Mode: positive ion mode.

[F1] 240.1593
91.054:90 = C7H7+; 107.050:158 = C7H7O+; 115.054:128 = C9H7+; 117.070:243 = C9H9+; 119.084:83; 127.085:43; 131.084:66 = C10H11+; 149.020:59; 159.116:489 = C12H15+ loss of CH7NO3; 163.074:711 = C10H11O2+ loss of C3H11NO; 177.088:82; 181.966:44; 205.122:999 = C13H17O2+ loss of H2O + NH3; 222.149:237 = C13H20NO2+ loss of H2O; 240.159:825 = C13H22NO3+ precursor
Result: Composition C13H22NO3+; not identified further. Class: Phenylpropanoic acids. Eluted at 23 s.

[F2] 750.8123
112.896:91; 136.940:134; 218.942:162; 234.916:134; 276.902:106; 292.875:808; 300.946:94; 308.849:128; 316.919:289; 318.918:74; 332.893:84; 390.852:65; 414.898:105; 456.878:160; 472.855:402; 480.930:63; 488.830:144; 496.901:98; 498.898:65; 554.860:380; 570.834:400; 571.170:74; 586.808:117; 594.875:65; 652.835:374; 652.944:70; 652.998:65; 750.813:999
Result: No confident match or formula. Eluted at 27 s.

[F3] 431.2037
119.086:307 = C9H11+; 129.053:61 = C6H9O3+; 133.064:999 = C9H9O+; 135.080:171 = C9H11O+; 151.073:59; 267.073:89; 279.122:141 = C15H19O5+; 281.137:87 = C15H21O5+; 297.132:590 = C15H21O6+; 415.210:428
Result: C24H31O7+; most likely C24H30O7 as [M+H]+. No structure assigned. Eluted at 33 s.

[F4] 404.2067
105.071:370 = C8H9+; 121.065:293 = C8H9O+; 129.055:46 = C6H9O3+; 147.065:83 = C6H11O4+; 267.124:162 = C14H19O5+; 387.181:999 = C22H27O6+ loss of NH3; 404.208:142 = C22H30NO6+ precursor
Result: C22H30NO6+; most likely C22H26O6 as [M+NH4]+. No structure assigned. Eluted at 35 s.
Chance of each structure for C22H26O6 [M+NH4]+: Cc1ccc(C2OC3COC(c4ccc(C)cc4)OC3C(C(O)CO)O2)cc1 0.47 | Cc1cccc(C2OC3COC(c4cccc(C)c4)OC3C(C(O)CO)O2)c1 0.06 | Cc1ccccc1C1OC2COC(c3ccccc3C)OC2C(C(O)CO)O1 0.05 | Cc1ccc(C2OCC(C3OC(c4ccc(C)cc4)OC3C(O)CO)O2)cc1 0.04 | none of these 0.38

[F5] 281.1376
57.036:58; 69.035:198; 83.050:50 = C5H7O+; 85.029:67 = C4H5O2+; 91.055:78 = C7H7+; 107.086:347 = C8H11+; 111.044:48 = C6H7O2+; 119.085:70 = C9H11+; 129.054:95 = C6H9O3+; 133.065:92 = C9H9O+; 135.081:999 = C9H11O+; 147.065:137 = C6H11O4+; 281.139:332 = C15H21O5+ precursor
Result: Composition C15H21O5+; not identified further. Eluted at 41 s.

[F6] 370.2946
83.050:37 = C5H7O+; 85.030:100; 97.065:11 = C6H9O+; 175.014:13; 209.192:12; 257.058:15; 258.062:35; 311.222:64 = C18H31O4+ loss of C3H9N; 313.120:45; 314.124:242; 315.131:14; 317.251:11; 353.262:16; 370.295:999 = C21H40NO4+ precursor
Result: Lipid: CAR 14:1 (C21H39NO4, [M+H]+). Eluted at 50 s.

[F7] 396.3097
60.081:8 = C3H10N+; 69.070:13 = C5H9+; 85.029:73 = C4H5O2+; 88.113:18 = C5H14N+; 89.060:8; 95.084:9 = C7H11+; 119.086:105 = C9H11+; 131.077:9; 133.066:12; 135.120:13; 193.064:11; 195.123:15; 247.130:11; 256.960:12; 263.128:16; 277.086:33; 318.210:11; 332.133:11; 333.277:9 = C22H37O2+ loss of CH5NO2; 333.284:8; 336.255:10 = C20H34NO3+ loss of C3H8O; 336.901:12; 343.266:14 = C23H35O2+ loss of 2 H2O + NH3; 351.159:9; 361.269:11; 379.234:9; 379.317:9; 396.310:999 = C23H42NO4+ precursor
Result: [M+H]+ of CAR 16:2, C23H41NO4 (rule-based lipid annotation). Double-bond position and branching are not determined. Eluted at 58 s.

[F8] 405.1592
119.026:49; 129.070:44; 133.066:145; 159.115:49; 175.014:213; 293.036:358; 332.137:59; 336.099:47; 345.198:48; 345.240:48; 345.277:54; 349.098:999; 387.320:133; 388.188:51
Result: Unassigned. Eluted at 61 s.

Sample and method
Organism or sample type: Homo sapiens
Preparation in this study: Serum lipid extraction.
Sample: method: LC-QTOF positive mode; clinical group: secondary progressive multiple sclerosis; material: serum
Project: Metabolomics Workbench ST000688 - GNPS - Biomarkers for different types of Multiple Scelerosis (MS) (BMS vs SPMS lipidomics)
